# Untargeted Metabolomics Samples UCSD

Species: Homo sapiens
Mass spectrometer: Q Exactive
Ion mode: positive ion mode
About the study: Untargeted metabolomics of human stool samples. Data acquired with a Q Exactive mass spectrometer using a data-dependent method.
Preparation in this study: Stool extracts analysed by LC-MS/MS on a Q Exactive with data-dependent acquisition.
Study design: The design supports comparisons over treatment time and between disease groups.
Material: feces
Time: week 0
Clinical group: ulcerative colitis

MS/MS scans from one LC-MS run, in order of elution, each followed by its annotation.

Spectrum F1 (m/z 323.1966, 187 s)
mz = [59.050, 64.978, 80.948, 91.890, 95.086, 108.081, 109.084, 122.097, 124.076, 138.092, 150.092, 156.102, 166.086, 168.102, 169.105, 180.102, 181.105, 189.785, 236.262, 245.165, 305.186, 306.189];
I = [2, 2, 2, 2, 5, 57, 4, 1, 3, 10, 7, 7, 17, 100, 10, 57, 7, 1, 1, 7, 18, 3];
label = ["", "", "", "", "C7H11+", "C7H10N+", "", "", "", "C8H12NO+ (loss of C9H15NO3)", "C9H12NO+ (loss of C8H15NO3)", "C8H14NO2+ (loss of C9H13NO2)", "C9H12NO2+ (loss of C8H15NO2)", "C9H14NO2+ (loss of C8H13NO2)", "", "C10H14NO2+ (loss of C7H13NO2)", "", "", "", "C15H21N2O+ (loss of C2H6O3)", "C17H25N2O3+ (loss of H2O)", ""]
-> Tentative composition C17H27N2O4+. Estimated probability 0.64.

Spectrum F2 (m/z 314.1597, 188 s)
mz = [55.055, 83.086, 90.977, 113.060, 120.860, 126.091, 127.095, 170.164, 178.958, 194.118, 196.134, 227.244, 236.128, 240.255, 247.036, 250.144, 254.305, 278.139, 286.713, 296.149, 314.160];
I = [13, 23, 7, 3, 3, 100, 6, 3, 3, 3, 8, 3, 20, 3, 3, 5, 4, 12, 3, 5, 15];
label = ["C4H7+", "C6H11+", "", "", "", "C7H12NO+ (loss of C8H12O5)", "", "", "", "", "C11H18NO2+ (loss of C4H6O4)", "", "C13H18NO3+ (loss of C2H6O3)", "", "", "C14H20NO3+ (loss of CH2O2 + H2O)", "", "C15H20NO4+ (loss of 2 H2O)", "", "C15H22NO5+ (loss of H2O)", "precursor"]
-> Ion formula C15H24NO6+; adduct and structure open. Class: Carboxylic acids and derivatives. Estimated probability 0.97.

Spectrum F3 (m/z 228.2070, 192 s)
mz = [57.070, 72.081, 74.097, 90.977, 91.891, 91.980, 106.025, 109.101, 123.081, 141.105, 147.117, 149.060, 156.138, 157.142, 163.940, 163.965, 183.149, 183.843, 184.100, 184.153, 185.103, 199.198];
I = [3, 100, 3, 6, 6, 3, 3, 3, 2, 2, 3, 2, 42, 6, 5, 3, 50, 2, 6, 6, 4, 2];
label = ["", "C4H10N+ (loss of C8H16N2O)", "", "", "", "", "", "", "", "", "", "", "C9H18NO+ (loss of C3H8N2)", "", "", "", "C10H19N2O+ (loss of C2H7N)", "", "", "", "", ""]
-> Ion formula C12H26N3O+; adduct and structure open. Estimated probability 0.92.

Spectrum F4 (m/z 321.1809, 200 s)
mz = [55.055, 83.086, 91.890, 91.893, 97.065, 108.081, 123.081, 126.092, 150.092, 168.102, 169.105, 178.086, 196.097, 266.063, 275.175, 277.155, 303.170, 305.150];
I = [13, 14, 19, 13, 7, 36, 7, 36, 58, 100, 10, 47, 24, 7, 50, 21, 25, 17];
label = ["C4H7+", "C6H11+", "", "", "C6H9O+", "C7H10N+", "C8H11O+ (loss of C9H14N2O3)", "C7H12NO+ (loss of C10H13NO3)", "C9H12NO+ (loss of C8H13NO3)", "C9H14NO2+ (loss of C8H11NO2)", "", "C10H12NO2+ (loss of C7H13NO2)", "C10H14NO3+ (loss of C7H11NO)", "", "C16H23N2O2+ (loss of CH2O2)", "C15H21N2O3+ (loss of C2H4O)", "C17H23N2O3+ (loss of H2O)", "C16H21N2O4+ (loss of CH4)"]
-> Likely formula C17H24N2O4 ([M+H]+, ion C17H25N2O4+). Estimated probability 0.89.

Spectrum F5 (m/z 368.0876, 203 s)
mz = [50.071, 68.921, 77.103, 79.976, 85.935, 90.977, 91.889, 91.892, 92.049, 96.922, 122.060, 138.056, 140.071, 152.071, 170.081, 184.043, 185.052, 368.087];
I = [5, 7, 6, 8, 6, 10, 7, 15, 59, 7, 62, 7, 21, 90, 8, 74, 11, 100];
label = ["", "", "", "", "", "", "", "", "C6H6N+", "", "C7H8NO+", "", "", "C8H10NO2+", "", "", "C8H7F2N2O+ (loss of C8H9NO2S)", "precursor"]
-> Level 3: C16H15F2N3O3S | [M+H]+ | Pantoprazole sulfide or isomer | COc1ccnc(CSc2nc3cc(OC(F)F)ccc3[nH]2)c1OC

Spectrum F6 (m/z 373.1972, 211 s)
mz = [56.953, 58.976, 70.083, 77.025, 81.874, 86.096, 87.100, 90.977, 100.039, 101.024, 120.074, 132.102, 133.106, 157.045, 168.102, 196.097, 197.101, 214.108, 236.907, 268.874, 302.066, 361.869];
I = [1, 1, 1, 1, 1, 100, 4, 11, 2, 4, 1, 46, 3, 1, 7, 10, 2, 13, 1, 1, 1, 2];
label = ["", "", "", "", "", "C5H12N+", "", "", "", "", "", "C6H14NO2+", "", "", "C9H14NO2+", "C10H14NO3+ (loss of C7H15NO4)", "", "C10H16NO4+ (loss of C7H13NO3)", "", "", "", ""]
-> Likely formula C17H28N2O7 ([M+H]+, ion C17H29N2O7+). Class: Carboxylic acids and derivatives. Estimated probability 0.96.
Structure candidates for C17H28N2O7 [M+H]+, most likely first: 10% CCC(C)C(NC(=O)C(NC(=O)C(=O)CCC(=O)O)C(C)CC)C(=O)O (in silico) | 90% something else

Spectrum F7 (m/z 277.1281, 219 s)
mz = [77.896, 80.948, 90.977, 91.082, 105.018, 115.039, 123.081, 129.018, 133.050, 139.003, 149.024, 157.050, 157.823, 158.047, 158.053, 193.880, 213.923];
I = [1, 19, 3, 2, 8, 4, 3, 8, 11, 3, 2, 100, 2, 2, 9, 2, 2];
label = ["", "", "", "", "C3H5O4+ (loss of C9H16O3)", "", "", "C5H5O4+ (loss of C7H16O3)", "C5H9O4+ (loss of C7H12O3)", "", "", "C7H9O4+ (loss of C5H12O3)", "", "", "", "", ""]
-> C12H20O7, seen as [M+H]+; assigned to Triethyl citrate, CCOC(=O)CC(O)(CC(=O)OCC)C(=O)OCC. Class: Carboxylic acids and derivatives. Estimated probability 0.92.
Structure candidates for C12H20O7 [M+H]+, most likely first: 92% Triethyl citrate, CCOC(=O)CC(O)(CC(=O)OCC)C(=O)OCC | 8% something else

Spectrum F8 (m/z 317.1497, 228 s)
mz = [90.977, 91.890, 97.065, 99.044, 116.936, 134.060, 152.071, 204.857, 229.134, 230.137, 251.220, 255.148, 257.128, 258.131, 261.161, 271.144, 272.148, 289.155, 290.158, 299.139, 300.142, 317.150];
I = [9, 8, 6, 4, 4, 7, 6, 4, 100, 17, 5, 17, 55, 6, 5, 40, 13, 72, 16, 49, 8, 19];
label = ["", "", "C6H9O+", "C5H7O2+", "", "C8H8NO+ (loss of C9H13NO3)", "C8H10NO2+ (loss of C9H11NO2)", "", "C14H17N2O+ (loss of C3H4O3)", "", "", "", "C15H17N2O2+ (loss of C2H4O2)", "", "C15H21N2O2+ (loss of C2O2)", "C16H19N2O2+ (loss of CH2O2)", "", "C16H21N2O3+ (loss of CO)", "", "C17H19N2O3+ (loss of H2O)", "", "precursor"]
-> Likely formula C17H20N2O4 ([M+H]+, ion C17H21N2O4+). Class: Tetrapyrroles and derivatives. Estimated probability 0.83.
Structure candidates for C17H20N2O4 [M+H]+, most likely first: 11% CCC1=C(C)C(=O)NC1=Cc1[nH]c(C=O)c(CCC(=O)O)c1C (in silico) | 5% CCC1=C(C)C(=Cc2[nH]c(C=O)c(CCC(=O)O)c2C)NC1=O (in silico) | 84% something else

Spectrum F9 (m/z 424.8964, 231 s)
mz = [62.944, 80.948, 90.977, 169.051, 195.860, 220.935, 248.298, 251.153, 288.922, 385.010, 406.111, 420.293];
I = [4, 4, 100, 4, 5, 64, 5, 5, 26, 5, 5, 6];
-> No annotation.

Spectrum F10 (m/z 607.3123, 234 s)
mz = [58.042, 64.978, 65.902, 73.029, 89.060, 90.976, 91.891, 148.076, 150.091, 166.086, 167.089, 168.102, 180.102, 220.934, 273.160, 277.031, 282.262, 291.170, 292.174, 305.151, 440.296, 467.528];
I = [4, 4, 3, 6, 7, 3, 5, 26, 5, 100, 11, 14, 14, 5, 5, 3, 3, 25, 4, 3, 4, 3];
label = ["", "", "", "C3H5O2+", "", "", "", "C9H10NO+", "C9H12NO+", "C9H12NO2+", "", "C9H14NO2+", "C10H14NO2+", "", "C16H21N2O2+", "", "", "C16H23N2O3+", "", "", "", ""]
-> Likely formula C33H42N4O7 ([M+H]+, ion C33H43N4O7+). Class: Tetrapyrroles and derivatives. Estimated probability 0.91.

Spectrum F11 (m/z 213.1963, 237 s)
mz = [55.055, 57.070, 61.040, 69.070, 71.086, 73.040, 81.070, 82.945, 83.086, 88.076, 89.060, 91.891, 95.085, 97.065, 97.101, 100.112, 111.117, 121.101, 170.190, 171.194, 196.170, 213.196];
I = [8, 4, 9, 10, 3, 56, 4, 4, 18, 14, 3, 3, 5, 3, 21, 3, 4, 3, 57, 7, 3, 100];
label = ["C4H7+ (loss of C8H18N2O)", "C4H9+ (loss of C8H16N2O)", "", "C5H9+ (loss of C7H16N2O)", "C5H11+ (loss of C7H14N2O)", "C2H5N2O+ (loss of C10H20)", "C6H9+ (loss of C6H16N2O)", "", "C6H11+ (loss of C6H14N2O)", "C4H10NO+ (loss of C8H15N)", "", "", "C7H11+ (loss of C5H14N2O)", "C6H9O+ (loss of C6H16N2)", "C7H13+ (loss of C5H12N2O)", "C6H14N+ (loss of C6H11NO)", "C8H15+ (loss of C4H10N2O)", "C9H13+ (loss of C3H12N2O)", "C11H24N+ (loss of HNCO)", "", "C12H22NO+ (loss of NH3)", "precursor"]
-> Likely formula C12H24N2O ([M+H]+, ion C12H25N2O+). Estimated probability 0.94.
Structure candidates for C12H24N2O [M+H]+, most likely first: 20% C=CCCCCCCCCCNC(N)=O (in silico) | 5% 5-nonyl-4,5-dihydro-1,3-oxazol-2-amine, CCCCCCCCCC1CN=C(N)O1 | 75% something else

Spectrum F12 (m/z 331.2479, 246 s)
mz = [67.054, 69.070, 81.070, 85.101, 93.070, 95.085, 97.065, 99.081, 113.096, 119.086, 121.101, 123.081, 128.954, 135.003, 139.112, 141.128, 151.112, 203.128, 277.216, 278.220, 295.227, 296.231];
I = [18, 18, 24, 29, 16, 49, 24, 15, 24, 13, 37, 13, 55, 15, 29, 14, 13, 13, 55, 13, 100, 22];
label = ["C5H7+", "C5H9+", "C6H9+", "C6H13+", "C7H9+", "C7H11+", "C6H9O+", "C6H11O+", "C7H13O+", "C9H11+", "C9H13+", "C8H11O+", "", "", "C9H15O+ (loss of C9H20O4)", "C9H17O+ (loss of C9H18O4)", "C10H15O+ (loss of C8H20O4)", "C10H19O4+ (loss of C8H16O)", "C18H29O2+ (loss of 3 H2O)", "", "C18H31O3+ (loss of 2 H2O)", ""]
-> Likely formula C18H34O5 ([M+H]+, ion C18H35O5+). Estimated probability 0.95.

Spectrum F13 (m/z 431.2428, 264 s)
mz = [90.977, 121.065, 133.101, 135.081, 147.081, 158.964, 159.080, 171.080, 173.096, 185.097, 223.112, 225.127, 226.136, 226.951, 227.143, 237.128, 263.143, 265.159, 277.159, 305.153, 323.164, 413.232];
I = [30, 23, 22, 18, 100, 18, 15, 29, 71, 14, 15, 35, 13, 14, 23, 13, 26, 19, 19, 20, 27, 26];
label = ["", "C8H9O+", "", "C9H11O+", "C10H11O+", "", "C11H11O+", "C12H11O+", "C12H13O+", "C13H13O+", "C16H15O+", "C16H17O+", "C16H18O+•", "", "C16H19O+", "C17H17O+ (loss of C8H18O5)", "", "C19H21O+ (loss of C6H14O5)", "", "", "", "C25H33O5+ (loss of H2O)"]
-> Budesonide, C25H34O6, [M+H]+, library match (level 2). SMILES CCCC1OC2CC3C4CCC5=CC(=O)C=CC5(C)C4C(O)CC3(C)C2(C(=O)CO)O1 The spectrum does not separate it from CCCC1OC2CC3C4CC=C5CC(=O)C=CC5(C)C4C(O)CC3(C)C2(C(=O)CO)O1.

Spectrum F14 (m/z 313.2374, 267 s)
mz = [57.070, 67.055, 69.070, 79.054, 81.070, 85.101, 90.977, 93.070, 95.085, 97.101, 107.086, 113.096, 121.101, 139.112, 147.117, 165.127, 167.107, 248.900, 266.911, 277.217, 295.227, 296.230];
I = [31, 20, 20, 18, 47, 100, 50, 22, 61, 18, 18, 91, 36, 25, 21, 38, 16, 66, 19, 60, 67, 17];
label = ["C4H9+", "C5H7+", "C5H9+", "C6H7+", "C6H9+", "C6H13+", "", "C7H9+", "C7H11+", "C7H13+", "C8H11+", "C7H13O+", "C9H13+ (loss of C9H20O4)", "C9H15O+ (loss of C9H18O3)", "C11H15+ (loss of C7H18O4)", "C11H17O+ (loss of C7H16O3)", "C10H15O2+ (loss of C8H18O2)", "", "", "C18H29O2+ (loss of 2 H2O)", "C18H31O3+ (loss of H2O)", ""]
-> Ion formula C18H33O4+; adduct and structure open. Estimated probability 0.99.
Structure candidates for C18H32O4 [M+H]+, most likely first: 13% 10,12-dioxooctadecanoic acid, CCCCCCC(=O)CC(=O)CCCCCCCCC(=O)O | 87% something else

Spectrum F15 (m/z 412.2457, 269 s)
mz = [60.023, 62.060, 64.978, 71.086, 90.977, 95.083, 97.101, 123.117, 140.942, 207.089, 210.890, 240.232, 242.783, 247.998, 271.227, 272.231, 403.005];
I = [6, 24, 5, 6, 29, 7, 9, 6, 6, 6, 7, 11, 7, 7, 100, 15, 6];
label = ["", "C2H8NO+", "", "C5H11+", "", "", "C7H13+", "C9H15+", "", "", "", "C15H30NO+ (loss of C3H9O6P)", "", "", "C16H31O3+ (loss of C2H8NO4P)", "", ""]
-> lysophosphatidylethanolamine; LPE 13:0; C18H38NO7P; [M+H]+.

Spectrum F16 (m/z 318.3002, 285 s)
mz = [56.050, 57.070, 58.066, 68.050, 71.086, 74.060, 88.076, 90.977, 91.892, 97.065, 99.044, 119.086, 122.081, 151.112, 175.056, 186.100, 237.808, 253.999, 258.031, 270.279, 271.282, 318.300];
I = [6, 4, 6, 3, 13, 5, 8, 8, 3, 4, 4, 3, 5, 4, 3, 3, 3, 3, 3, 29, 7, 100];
label = ["C3H6N+", "C4H9+", "C3H8N+", "C4H6N+", "C5H11+", "C3H8NO+", "C4H10NO+", "", "", "C6H9O+", "C5H7O2+", "C9H11+ (loss of C9H29NO3)", "C4H12NO3+ (loss of C14H28)", "C10H15O+ (loss of C8H25NO2)", "", "", "", "", "", "C17H36NO+ (loss of CH4O2)", "", "precursor"]
-> Ion formula C18H40NO3+; adduct and structure open. Estimated probability 0.93.
Structure candidates for C18H36O3 [M+NH4]+, most likely first: 10% 2-hydroxyoctadecanoate, CCCCCCCCCCCCCCCCC(O)C(=O)O | 6% 10(S)-Hydroxyoctadecanoic acid, CCCCCCCCC(O)CCCCCCCCC(=O)O | 3% 7-hydroxyoctadecanoic acid, CCCCCCCCCCCC(O)CCCCCC(=O)O | 81% something else

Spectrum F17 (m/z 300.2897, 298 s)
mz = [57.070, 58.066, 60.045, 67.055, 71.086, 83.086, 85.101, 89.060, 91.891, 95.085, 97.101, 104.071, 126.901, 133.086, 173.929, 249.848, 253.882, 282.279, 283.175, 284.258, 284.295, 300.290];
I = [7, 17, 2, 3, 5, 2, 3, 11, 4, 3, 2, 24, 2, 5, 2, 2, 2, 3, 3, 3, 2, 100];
label = ["C4H9+", "C3H8N+", "C2H6NO+", "C5H7+", "C5H11+", "C6H11+", "C6H13+", "", "", "C7H11+", "C7H13+", "C4H10NO2+ (loss of C14H28)", "", "", "", "", "", "C18H36NO+ (loss of H2O)", "", "C17H34NO2+ (loss of CH4)", "", "precursor"]
-> Ion formula C18H38NO2+; adduct and structure open. Estimated probability 1.00.

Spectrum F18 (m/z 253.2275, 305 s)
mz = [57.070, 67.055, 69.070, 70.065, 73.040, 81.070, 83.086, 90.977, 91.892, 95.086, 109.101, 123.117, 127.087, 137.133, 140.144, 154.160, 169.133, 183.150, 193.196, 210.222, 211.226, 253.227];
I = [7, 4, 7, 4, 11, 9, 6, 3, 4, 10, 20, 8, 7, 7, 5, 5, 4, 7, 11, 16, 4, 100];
label = ["C4H9+ (loss of C11H20N2O)", "C5H7+ (loss of C10H22N2O)", "C5H9+ (loss of C10H20N2O)", "C4H8N+ (loss of C11H21NO)", "C2H5N2O+ (loss of C13H24)", "C6H9+ (loss of C9H20N2O)", "C6H11+ (loss of C9H18N2O)", "", "", "C7H11+ (loss of C8H18N2O)", "C8H13+ (loss of C7H16N2O)", "C9H15+ (loss of C6H14N2O)", "C6H11N2O+ (loss of C9H18)", "C10H17+ (loss of C5H12N2O)", "C9H18N+ (loss of C6H11NO)", "C10H20N+ (loss of C5H9NO)", "C9H17N2O+ (loss of C6H12)", "C10H19N2O+ (loss of C5H10)", "C14H25+ (loss of CH4N2O)", "C14H28N+ (loss of HNCO)", "", "precursor"]
-> Tentative composition C15H29N2O+. Estimated probability 0.88.

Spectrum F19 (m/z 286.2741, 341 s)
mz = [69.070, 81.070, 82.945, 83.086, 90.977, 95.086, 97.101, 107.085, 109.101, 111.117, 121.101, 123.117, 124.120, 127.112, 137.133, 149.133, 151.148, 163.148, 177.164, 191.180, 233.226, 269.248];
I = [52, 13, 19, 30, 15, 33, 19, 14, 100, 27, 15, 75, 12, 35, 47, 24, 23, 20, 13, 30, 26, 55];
label = ["C5H9+", "C6H9+", "", "C6H11+", "", "C7H11+ (loss of C10H25NO2)", "C7H13+ (loss of C10H23NO2)", "C8H11+ (loss of C9H25NO2)", "C8H13+ (loss of C9H23NO2)", "C8H15+ (loss of C9H21NO2)", "C9H13+ (loss of C8H23NO2)", "C9H15+ (loss of C8H21NO2)", "", "C8H15O+ (loss of C9H21NO)", "C10H17+ (loss of C7H19NO2)", "C11H17+ (loss of C6H19NO2)", "C11H19+ (loss of C6H17NO2)", "", "", "C14H23+ (loss of C3H13NO2)", "C17H29+ (loss of 2 H2O + NH3)", "C17H33O2+ (loss of NH3)"]
-> Likely formula C17H32O2 ([M+NH4]+, ion C17H36NO2+). Estimated probability 0.95.

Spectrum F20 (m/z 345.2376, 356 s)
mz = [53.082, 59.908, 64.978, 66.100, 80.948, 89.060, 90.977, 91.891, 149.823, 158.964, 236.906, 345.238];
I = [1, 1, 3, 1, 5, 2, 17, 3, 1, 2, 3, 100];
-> No annotation.

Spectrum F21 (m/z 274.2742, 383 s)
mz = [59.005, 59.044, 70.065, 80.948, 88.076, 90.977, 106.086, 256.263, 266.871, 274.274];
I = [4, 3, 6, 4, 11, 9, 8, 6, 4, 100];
label = ["", "", "", "", "", "", "", "C16H34NO+ (loss of H2O)", "", "precursor"]
-> Ion formula C16H36NO2+; adduct and structure open. Class: Fatty Acyls. Estimated probability 1.00.

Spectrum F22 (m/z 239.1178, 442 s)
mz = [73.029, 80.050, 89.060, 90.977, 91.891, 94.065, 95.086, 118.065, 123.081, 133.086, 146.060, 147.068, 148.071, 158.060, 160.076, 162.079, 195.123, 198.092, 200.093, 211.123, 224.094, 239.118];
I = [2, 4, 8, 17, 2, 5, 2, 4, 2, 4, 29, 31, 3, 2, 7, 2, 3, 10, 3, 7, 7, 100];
label = ["", "C5H6N+ (loss of C10H9NO)", "", "", "", "C6H8N+ (loss of C9H7NO)", "C7H11+ (loss of C8H4N2O)", "C8H8N+ (loss of C7H7NO)", "C8H11O+ (loss of C7H4N2)", "", "C9H8NO+ (loss of C6H7N)", "C9H9NO+•", "", "C10H8NO+ (loss of C5H7N)", "C10H10NO+ (loss of C5H5N)", "", "", "C13H12NO+ (loss of C2H3N)", "", "C14H15N2+ (loss of CO)", "C14H12N2O+•", "precursor"]
-> Ion formula C15H15N2O+; adduct and structure open. Estimated probability 1.00.

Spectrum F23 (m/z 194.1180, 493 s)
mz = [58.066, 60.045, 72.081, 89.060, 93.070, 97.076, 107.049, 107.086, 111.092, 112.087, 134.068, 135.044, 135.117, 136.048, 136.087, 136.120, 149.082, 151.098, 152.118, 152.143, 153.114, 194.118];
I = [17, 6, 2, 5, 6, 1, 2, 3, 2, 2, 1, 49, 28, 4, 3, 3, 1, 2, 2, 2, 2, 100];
label = ["C3H8N+ (loss of C8H8O2)", "C2H6NO+ (loss of C9H10O)", "", "", "C7H9+ (loss of C4H7NO2)", "", "C7H7O+ (loss of C4H9NO)", "C8H11+ (loss of C3H5NO2)", "", "", "", "C8H7O2+ (loss of C3H9N)", "C10H15+ (loss of CHNO2)", "", "", "", "", "", "", "", "", "precursor"]
-> Ion formula C11H16NO2+; adduct and structure open. Estimated probability 1.00.
Structure candidates for C11H16NO2 [M]+, most likely first: 38% (4-carboxyphenyl)methyl-trimethylazanium, C[N+](C)(C)Cc1ccc(C(=O)O)cc1 | 62% something else
